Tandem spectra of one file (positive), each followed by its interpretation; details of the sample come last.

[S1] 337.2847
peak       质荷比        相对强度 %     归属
1          89.107     54.83      C4H13N2+
2          134.026    2.82
3          137.059    5.06       C8H9O2+
4          155.085    4.92       C12H11+
5          156.089    9.89
6          165.091    11.08      C10H13O2+
7          201.091    4.32
8          202.094    11.69
9          221.154    11.86      C14H21O2+
10         249.185    100.00     C16H25O2+ (C4H12N2 lost)
-> Likely formula C20H36N2O2 ([M+H]+, ion C20H37N2O2+). Estimated probability 0.98. Retention 3.0 min.

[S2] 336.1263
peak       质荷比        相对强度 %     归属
1          102.055    7.74       C4H8NO2+
2          134.027    28.98      C4H8NO2S+
3          136.043    15.71      C4H10NO2S+
4          141.070    9.61       C11H9+
5          143.085    8.91       C11H11+
6          155.085    87.99      C12H11+
7          183.080    12.30      C13H11O+
8          187.057    7.61       C12H11S+
9          201.091    100.00     C13H13O2+
10         336.130    21.47      C17H22NO4S+ (precursor)
-> Composition C17H22NO4S+; not identified further. Class: Carboxylic acids and derivatives. Estimated probability 0.98. Retention 3.0 min.

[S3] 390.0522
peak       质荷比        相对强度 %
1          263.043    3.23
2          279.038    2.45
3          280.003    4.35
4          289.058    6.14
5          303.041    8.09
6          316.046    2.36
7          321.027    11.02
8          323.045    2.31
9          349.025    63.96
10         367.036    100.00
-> Not annotated. Retention 3.1 min.

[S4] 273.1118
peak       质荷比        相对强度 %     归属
1          129.070    26.07      C10H9+
2          166.078    24.50      C13H10+•
3          167.086    33.47      C13H11+
4          181.101    76.17      C14H13+ (C2H4O4 lost)
5          183.080    23.25      C13H11O+ (C3H6O3 lost)
6          191.085    26.54      C15H11+ (CH6O4 lost)
7          195.080    100.00     C14H11O+ (C2H6O3 lost)
8          209.096    81.35      C15H13O+ (CH2O2 + H2O lost)
9          237.091    85.35      C16H13O2+ (2 H2O lost)
10         255.101    34.64      C16H15O3+ (H2O lost)
-> Likely formula C16H16O4 ([M+H]+, ion C16H17O4+). Estimated probability 0.86. Retention 3.1 min.

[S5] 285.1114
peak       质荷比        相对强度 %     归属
1          141.070    10.69      C11H9+
2          155.085    9.74       C12H11+
3          169.101    61.04      C13H13+
4          178.078    18.47      C14H10+•
5          179.085    57.32      C14H11+
6          183.080    6.60       C13H11O+
7          193.101    100.00     C15H13+ (C2H4O4 lost)
8          197.096    31.79      C14H13O+ (C3H4O3 lost)
9          211.112    7.65       C15H15O+ (C2H2O3 lost)
10         239.106    9.62       C16H15O2+ (CH2O2 lost)
-> Likely formula C17H16O4 ([M+H]+, ion C17H17O4+). Estimated probability 0.91. Retention 3.2 min.
Possible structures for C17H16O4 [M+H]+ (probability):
4-(6,7,8,9-tetrahydrodibenzofuran-1-yl)oxane-2,6-dione, O=C1CC(c2cccc3oc4c(c23)CCCC4)CC(=O)O1: 19%
CC12CCC(=O)C(CCC(=O)O)=C1c1ccccc1C2=O: 7%
4-(6,7,8,9-tetrahydrodibenzofuran-2-yl)oxane-2,6-dione, O=C1CC(c2ccc3oc4c(c3c2)CCCC4)CC(=O)O1: 4%
CC12CC(O)CC3(C)C1=C(C(=O)OC2=O)c1ccccc13 (in silico): 3%
not listed: 67%

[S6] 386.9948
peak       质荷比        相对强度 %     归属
1          252.016    41.16
2          287.980    17.18      C9H6NO8S+ (C4H5NS lost)
3          298.996    20.58      C10H7N2O7S+ (C3H4OS lost)
4          301.941    21.44
5          303.957    74.66      C9H6NO7S2+ (C4H5NO lost)
6          313.978    18.27      C11H8NO6S2+ (C2H3NO2 lost)
7          317.936    21.47
8          327.027    49.63      C12H11N2O7S+ (COS lost)
9          343.005    100.00     C12H11N2O6S2+ (CO2 lost)
10         386.995    81.84      C13H11N2O8S2+ (precursor)
-> Formula C13H10N2O8S2 ([M+H]+), rings plus double bonds: 10. No structure assigned. Retention 3.2 min.

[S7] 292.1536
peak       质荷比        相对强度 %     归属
1          141.070    35.03      C11H9+
2          153.070    53.96      C12H9+
3          155.085    34.28      C12H11+
4          167.085    36.84      C13H11+
5          169.101    100.00     C13H13+
6          179.085    98.39      C14H11+
7          193.101    78.22      C15H13+ (CH9NO4 lost)
8          197.096    28.93      C14H13O+ (C2H9NO3 lost)
9          213.091    34.16      C14H13O2+ (C2H9NO2 lost)
10         239.106    19.12      C16H15O2+ (2 H2O + NH3 lost)
-> Likely formula C16H18O4 ([M+NH4]+, ion C16H22NO4+). Estimated probability 0.99. Retention 3.2 min.

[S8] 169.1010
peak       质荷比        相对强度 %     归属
1          86.956     1.07
2          91.054     2.22
3          115.054    1.27
4          128.062    4.07
5          129.070    2.18
6          141.070    63.77      C11H9+ (C2H4 lost)
7          153.070    2.60       C12H9+ (CH4 lost)
8          154.078    31.52      C12H10+•
9          167.085    1.69
10         169.101    100.00     C13H13+ (precursor)
-> Composition C13H13+; not identified further. Estimated probability 1.00. Co-elutes with S5, which gives this ion as a fragment: possibly formed in the source. Retention 3.2 min.

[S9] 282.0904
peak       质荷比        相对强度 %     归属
1          100.021    8.39       C4H6NS+
2          101.025    2.66
3          102.018    9.37       C3H4NO3+
4          161.071    2.69
5          190.032    100.00     C10H8NOS+ (C2H8N2O2 lost)
6          207.059    27.49      C10H11N2OS+ (C2H5NO2 lost)
7          208.131    4.90
8          233.038    5.05       C11H9N2O2S+ (CH7NO lost)
9          250.040    2.04
10         250.064    21.19      C11H12N3O2S+ (CH4O lost)
-> C12H16N3O3S+ fits the precursor and fragments; [M+H]+ of C12H15N3O3S. Structure not assigned. Retention 3.3 min.

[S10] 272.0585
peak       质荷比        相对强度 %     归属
1          120.044    12.59      C7H6NO+
2          135.998    2.66
3          152.016    16.37      C7H6NOS+
4          153.024    17.27      C7H7NOS+•
5          178.032    8.46       C9H8NOS+ (C2H6O4 lost)
6          179.040    3.02
7          194.027    100.00     C9H8NO2S+ (C2H6O3 lost)
8          195.034    8.69
9          205.020    2.77
10         272.058    3.48       C11H14NO5S+ (precursor)
-> Level 4: C11H13NO5S | [M+H]+. Retention 3.3 min.

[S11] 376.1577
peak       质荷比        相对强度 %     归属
1          141.070    5.90       C11H9+
2          153.070    4.41       C12H9+
3          166.078    7.23
4          167.086    4.33       C13H11+
5          179.085    8.87       C14H11+
6          181.101    100.00     C14H13+
7          195.117    19.75      C15H15+
8          205.101    4.42       C16H13+
9          223.112    8.28       C16H15O+
10         241.122    14.42      C16H17O2+
-> Ion formula probably C20H26NO4S+. Estimated probability 0.64. Retention 3.3 min.

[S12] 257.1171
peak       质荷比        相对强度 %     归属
1          129.070    13.00      C10H9+
2          141.070    49.90      C11H9+
3          155.085    58.15      C12H11+
4          169.101    98.29      C13H13+ (C3H4O3 lost)
5          178.078    23.17      C14H10+•
6          179.085    100.00     C14H11+ (C2H6O3 lost)
7          183.080    11.05      C13H11O+ (C3H6O2 lost)
8          193.101    91.36      C15H13+ (CH2O2 + H2O lost)
9          197.096    41.87      C14H13O+ (C2H4O2 lost)
10         239.106    14.49      C16H15O2+ (H2O lost)
-> Composition C16H17O3+; not identified further. Estimated probability 1.00. Retention 3.3 min.
Possible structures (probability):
2-(6-oxo-7,8,9,10-tetrahydrophenanthren-8a-yl)acetic acid, O=C(O)CC12CCC(=O)C=C1c1ccccc1CC2 as [M+H]+: 3%
3-[1-(2-carboxyethyl)-4H-naphthalen-1-yl]propanoic acid, O=C(O)CCC1(CCC(=O)O)C=CCc2ccccc21 as [M+H-H2O]+: 3%
2-(4-methyl-1,2-dihydrobenzo[f]isochromen-4-yl)acetic acid, CC1(CC(=O)O)OCCc2c1ccc1ccccc21 as [M+H]+: 3%
O=C(O)CC1CC2CCc3ccccc3C2=CC1=O as [M+H]+: 3%
not listed: 88%

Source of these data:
Species: Pseudomonas
Instrument: Q Exactive
Fraction: 4
Project: Fractions Pseudomonas
Repository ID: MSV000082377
